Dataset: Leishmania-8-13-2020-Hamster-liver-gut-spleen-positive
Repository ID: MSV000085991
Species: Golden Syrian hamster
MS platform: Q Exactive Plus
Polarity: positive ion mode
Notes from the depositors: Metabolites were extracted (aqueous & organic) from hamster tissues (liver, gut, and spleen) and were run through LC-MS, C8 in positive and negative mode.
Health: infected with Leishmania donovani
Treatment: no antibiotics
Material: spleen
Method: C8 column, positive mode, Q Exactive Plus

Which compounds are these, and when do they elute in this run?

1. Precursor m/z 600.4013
57.071, 0.012; 60.081, 0.089 <C3H10N+>; 67.055, 0.016; 70.066, 0.018; 71.074, 0.037
72.081, 0.015; 79.055, 0.014; 81.070, 0.015; 86.097, 0.363 <C5H12N+>; 89.060, 0.024
91.055, 0.014; 98.985, 0.030; 104.107, 0.217 <C5H14NO+>; 110.071, 0.011; 125.000, 0.221 <C2H6O4P+>
133.086, 0.015; 184.047, 0.011; 184.073, 1.000 <C5H15NO4P+>; 582.392, 0.020; 600.403, 0.090 <precursor>
Result: [M+H]+ of LPC 24:4, C32H58NO7P (rule-based lipid annotation). RT = 182 s

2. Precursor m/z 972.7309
69.070, 0.024; 70.066, 0.021; 70.069, 0.021; 79.055, 0.033; 81.071, 0.044 <C6H9+>
82.066, 0.135 <C5H8N+>; 83.086, 0.024; 93.070, 0.023; 95.086, 0.036; 96.081, 0.032
97.028, 0.015; 107.086, 0.021; 109.102, 0.020; 137.091, 0.016; 138.020, 0.016
184.074, 0.043; 252.268, 0.088 <C17H34N+>; 264.268, 1.000 <C18H34N+>; 264.297, 0.022; 282.279, 0.089 <C18H36NO+>
394.163, 0.017; 600.608, 0.026; 612.604, 0.130; 630.618, 0.457 <C42H80NO2+>; 646.866, 0.018
792.651, 0.025; 954.721, 0.096
Result: Likely formula C54H101NO13 ([M+H]+, ion C54H102NO13+). RT = 242 s

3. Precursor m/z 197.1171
55.019, 0.042 <C3H3O+>; 55.055, 0.047 <C4H7+>; 67.055, 0.173 <C5H7+>; 71.050, 0.162; 79.055, 0.319 <C6H7+>
81.034, 0.179 <C5H5O+>; 81.070, 0.276 <C6H9+>; 83.050, 0.028 <C5H7O+>; 85.029, 0.404; 91.055, 0.165 <C7H7+>
93.070, 0.173 <C7H9+>; 95.050, 0.131 <C6H7O+>; 95.086, 0.389 <C7H11+>; 97.065, 0.031 <C6H9O+>; 99.044, 0.072
105.070, 0.238 <C8H9+ (C3H8O3 lost)>; 107.049, 0.402; 109.065, 0.035 <C7H9O+ (C4H8O2 lost)>; 109.101, 0.066 <C8H13+ (C3H4O3 lost)>; 117.070, 0.028
119.086, 0.419 <C9H11+ (C2H6O3 lost)>; 121.065, 0.648 <C8H9O+ (C3H8O2 lost)>; 123.081, 1.000 <C8H11O+ (C3H6O2 lost)>; 137.096, 0.449 <C9H13O+ (C2H4O2 lost)>; 147.080, 0.202 <C10H11O+ (CH6O2 lost)>
155.106, 0.064; 165.091, 0.812 <C10H13O2+ (CH4O lost)>; 197.117, 0.032 <precursor>
Result: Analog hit: Methyl jasmonate | CCC=CCC1C(=O)CCC1CC(=O)OC | [M+H]+ | delta -28.0313 | -C2H4. (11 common, 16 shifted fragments) Formula C11H16O3, [M+H]+. Treat the relationship as a lead only. RT = 157 s

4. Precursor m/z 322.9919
53.039, 0.072; 67.018, 0.073; 70.082, 0.136; 81.034, 0.176 <C5H5O+>; 98.985, 0.342 <H4O4P+>
99.044, 0.055 <C5H7O2+>; 109.029, 1.000 <C6H5O2+>; 114.068, 0.041; 127.039, 0.731 <C6H7O3+>; 196.952, 0.058
207.005, 0.370; 214.963, 0.106; 294.928, 0.047; 304.982, 0.117 <C6H11O10P2+ (H2O lost)>; 322.991, 0.205 <precursor>
Result: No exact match. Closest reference: Inositol 3,4-bisphosphate, O=P(O)(O)OC1C(O)C(O)C(O)C(O)C1OP(=O)(O)O ([M+H]+ 341.0033), shifted by -18.0106 (-H2O). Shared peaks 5, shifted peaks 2. Ion formula C6H13O11P2+. The link is tentative. RT = 450 s

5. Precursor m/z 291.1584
67.055, 0.508 <C5H7+>; 71.086, 0.409 <C5H11+>; 79.055, 0.578 <C6H7+>; 81.034, 0.949 <C5H5O+>; 81.070, 0.513 <C6H9+>
91.055, 0.633 <C7H7+>; 93.070, 0.549 <C7H9+>; 95.049, 0.294 <C6H7O+>; 99.081, 0.275 <C6H11O+>; 105.070, 0.489 <C8H9+>
107.049, 0.618 <C7H7O+>; 107.086, 0.391 <C8H11+>; 109.029, 0.583 <C6H5O2+>; 117.070, 0.518 <C9H9+>; 119.085, 0.273 <C9H11+>
121.065, 0.311 <C8H9O+>; 121.101, 0.269 <C9H13+>; 129.070, 0.371 <C10H9+>; 131.086, 0.572 <C10H11+>; 133.065, 0.811 <C9H9O+>
137.046, 0.469; 149.096, 0.601 <C10H13O+>; 157.102, 0.253 <C12H13+>; 159.080, 0.297 <C11H11O+>; 177.091, 1.000 <C11H13O2+>
259.132, 0.365 <C16H19O3+ (CH4O lost)>; 273.185, 0.625; 291.157, 0.499 <precursor>
Result: Composition C17H23O4+; not identified further. RT = 153 s

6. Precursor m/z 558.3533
55.056, 0.066; 57.035, 0.044; 67.056, 0.239; 69.071, 0.081; 79.056, 0.153
81.071, 0.223; 83.087, 0.034; 86.098, 0.075; 91.056, 0.124; 93.071, 0.162
95.087, 0.158; 104.109, 0.093; 105.071, 0.087; 107.086, 0.069 <C8H11+>; 109.103, 0.044
119.086, 0.051 <C9H11+>; 121.101, 0.060 <C9H13+>; 125.000, 0.024; 131.086, 0.030; 133.101, 0.032
145.103, 0.020; 184.073, 0.118; 417.338, 1.000; 483.124, 0.031; 484.130, 0.038
497.138, 0.022; 498.145, 0.139; 499.153, 0.226
Result: Composition C27H54NNaO7P+; not identified further. Class: Glycerophospholipids. Another ion of the same compound would help confirm this. RT = 182 s

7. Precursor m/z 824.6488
60.081, 0.057 <C3H10N+>; 71.073, 0.034; 86.097, 0.289 <C5H12N+>; 98.984, 0.031; 104.107, 0.025
125.000, 0.199 <C2H6O4P+>; 184.073, 1.000 <C5H15NO4P+>
Result: Level 3: PC O-40:4 | C48H90NO7P | [M+H]+. Sum composition; the individual chains are not resolved. RT = 234 s

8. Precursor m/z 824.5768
60.081, 0.059 <C3H10N+>; 71.074, 0.039; 86.097, 0.347 <C5H12N+>; 98.985, 0.034; 104.107, 0.032
125.000, 0.224; 184.073, 1.000; 185.077, 0.013; 765.501, 0.012; 824.577, 0.045 <precursor>
Result: Composition C44H84NNaO9P+; not identified further. Another ion of the same compound would help confirm this. RT = 214 s

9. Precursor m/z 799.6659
60.081, 0.052 <C3H10N+>; 71.074, 0.026; 86.097, 0.283 <C5H12N+>; 98.985, 0.025; 104.107, 0.030
125.000, 0.189 <C2H6O4P+>; 184.073, 1.000 <C5H15NO4P+>; 185.077, 0.030
Result: SM 41:2;O2, C46H91N2O6P, [M+H]+; sphingomyelin by its class-specific fragments. RT = 262 s

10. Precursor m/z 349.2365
55.019, 0.339 <C3H3O+>; 55.055, 0.406 <C4H7+>; 67.055, 0.720 <C5H7+>; 69.071, 0.302 <C5H9+>; 71.086, 0.663 <C5H11+>
79.055, 0.637 <C6H7+>; 81.070, 0.777 <C6H9+>; 91.055, 0.688 <C7H7+>; 93.070, 0.649 <C7H9+>; 95.049, 0.357 <C6H7O+>
95.086, 0.396 <C7H11+>; 99.081, 0.303 <C6H11O+>; 101.060, 0.407 <C5H9O2+>; 105.070, 0.728 <C8H9+>; 107.050, 0.323 <C7H7O+>
107.086, 0.293 <C8H11+>; 117.070, 0.436 <C9H9+>; 119.086, 0.492 <C9H11+>; 121.065, 0.427 <C8H9O+>; 129.070, 0.419 <C10H9+>
131.086, 0.511 <C10H11+>; 143.086, 0.328 <C11H11+>; 145.101, 0.326 <C11H13+>; 157.101, 0.298 <C12H13+>; 299.200, 1.000 <C20H27O2+ (CH6O2 lost)>
317.211, 0.429 <C20H29O3+ (CH4O lost)>; 331.227, 0.543 <C21H31O3+ (H2O lost)>; 349.238, 0.981 <precursor>
Result: Composition C21H33O4+; not identified further. RT = 167 s

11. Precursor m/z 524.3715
55.055, 0.026; 60.081, 0.119; 62.061, 0.023; 67.055, 0.063; 69.070, 0.024
70.066, 0.021; 71.073, 0.043; 79.055, 0.035; 81.070, 0.054 <C6H9+>; 86.097, 0.341 <C5H12N+>
88.040, 0.041; 91.055, 0.055; 93.070, 0.029; 95.086, 0.044 <C7H11+>; 98.984, 0.060 <H4O4P+>
104.107, 1.000 <C5H14NO+>; 105.070, 0.025; 109.101, 0.020; 110.071, 0.021; 119.086, 0.020
120.081, 0.023; 125.000, 0.175 <C2H6O4P+>; 131.086, 0.021; 184.073, 0.262 <C5H15NO4P+>; 339.285, 0.057
383.258, 0.051; 506.360, 0.284; 524.375, 0.095 <precursor>
Result: Level 3: C26H54NO7P | [M+H]+ | LPC 18:0 or isomer. The spectrum gives chain length, not branching or attachment site. RT = 163 s

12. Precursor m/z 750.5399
55.055, 0.216 <C4H7+>; 67.055, 0.478 <C5H7+>; 69.071, 0.175 <C5H9+>; 70.066, 0.360 <C4H8N+>; 72.081, 0.245 <C4H10N+>
79.055, 0.382 <C6H7+>; 81.070, 0.402 <C6H9+>; 84.081, 0.358 <C5H10N+>; 86.097, 0.642 <C5H12N+>; 91.055, 0.479 <C7H7+>
93.070, 0.361 <C7H9+>; 95.086, 0.325 <C7H11+>; 105.070, 0.231 <C8H9+>; 107.086, 0.135 <C8H11+>; 109.101, 0.098 <C8H13+>
110.072, 0.483; 117.070, 0.118 <C9H9+>; 119.086, 0.204 <C9H11+>; 120.081, 0.163 <C8H10N+>; 121.101, 0.114 <C9H13+>
125.000, 0.202; 129.102, 0.153; 133.101, 0.117 <C10H13+>; 184.073, 0.888; 185.077, 0.164
361.273, 1.000; 387.289, 0.237; 390.276, 0.362
Result: Composition C41H78NNaO7P+; not identified further. Class: Glycerophospholipids. Another ion of the same compound would help confirm this. RT = 184 s

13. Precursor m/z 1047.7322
83.061, 0.011; 84.081, 0.048 <C5H10N+>; 86.097, 0.477 <C5H12N+>; 98.984, 0.033; 104.107, 0.864 <C5H14NO+>
110.071, 0.061; 120.081, 0.020; 125.000, 0.255 <C2H6O4P+>; 129.102, 0.027; 163.015, 0.010
184.047, 0.010; 184.073, 1.000 <C5H15NO4P+>; 341.304, 0.023; 506.360, 0.067 <C26H53NO6P+>; 524.371, 0.850
538.388, 0.013; 627.469, 0.016; 1047.734, 0.129 <precursor>
Result: Composition C52H109N2O14P2+; not identified further. RT = 181 s

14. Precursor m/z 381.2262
55.019, 0.369 <C3H3O+>; 67.055, 0.424 <C5H7+>; 69.071, 0.247 <C5H9+>; 71.086, 0.455 <C5H11+>; 79.055, 0.829 <C6H7+>
81.034, 0.332 <C5H5O+>; 81.070, 0.444 <C6H9+>; 91.055, 0.505 <C7H7+>; 93.070, 0.635 <C7H9+>; 95.050, 0.362 <C6H7O+>
95.086, 0.394 <C7H11+>; 99.081, 0.313 <C6H11O+>; 101.060, 0.602 <C5H9O2+>; 105.070, 0.609 <C8H9+>; 107.049, 0.805 <C7H7O+>
121.065, 1.000 <C8H9O+>; 129.055, 0.360 <C6H9O3+>; 133.065, 0.325 <C9H9O+>; 137.060, 0.438 <C8H9O2+>; 149.060, 0.561 <C9H9O2+>
151.075, 0.301 <C9H11O2+>; 159.080, 0.510 <C11H11O+>; 233.117, 0.555 <C14H17O3+>; 313.179, 0.360 <C20H25O3+ (CH8O3 lost)>; 331.190, 0.345 <C20H27O4+ (CH6O2 lost)>
345.206, 0.333 <C21H29O4+ (2 H2O lost)>; 363.215, 0.363; 381.226, 0.903 <precursor>
Result: Composition C21H33O6+; not identified further. RT = 159 s

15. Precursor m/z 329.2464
55.055, 0.063 <C4H7+>; 67.055, 0.172 <C5H7+>; 69.071, 0.078 <C5H9+>; 79.055, 0.143 <C6H7+>; 81.070, 0.174 <C6H9+>
91.055, 0.274 <C7H7+>; 93.070, 0.187 <C7H9+>; 95.086, 0.142 <C7H11+>; 105.070, 0.188 <C8H9+>; 107.086, 0.097 <C8H11+>
117.070, 0.288 <C9H9+>; 119.086, 0.143 <C9H11+>; 121.101, 0.075 <C9H13+>; 129.070, 0.122 <C10H9+>; 131.086, 0.303 <C10H11+>
133.101, 0.079 <C10H13+>; 135.117, 0.060 <C10H15+>; 143.086, 0.128 <C11H11+>; 145.101, 0.141 <C11H13+>; 157.101, 0.101 <C12H13+>
171.117, 0.062 <C13H15+>; 181.101, 0.061; 187.148, 0.058 <C14H19+>; 199.148, 0.061 <C15H19+>; 269.225, 0.074
293.226, 0.057 <C22H29+ (2 H2O lost)>; 311.235, 0.098; 329.247, 1.000 <precursor>
Result: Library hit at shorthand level: FA 22:6 | C22H32O2 | [M+H]+. RT = 183 s
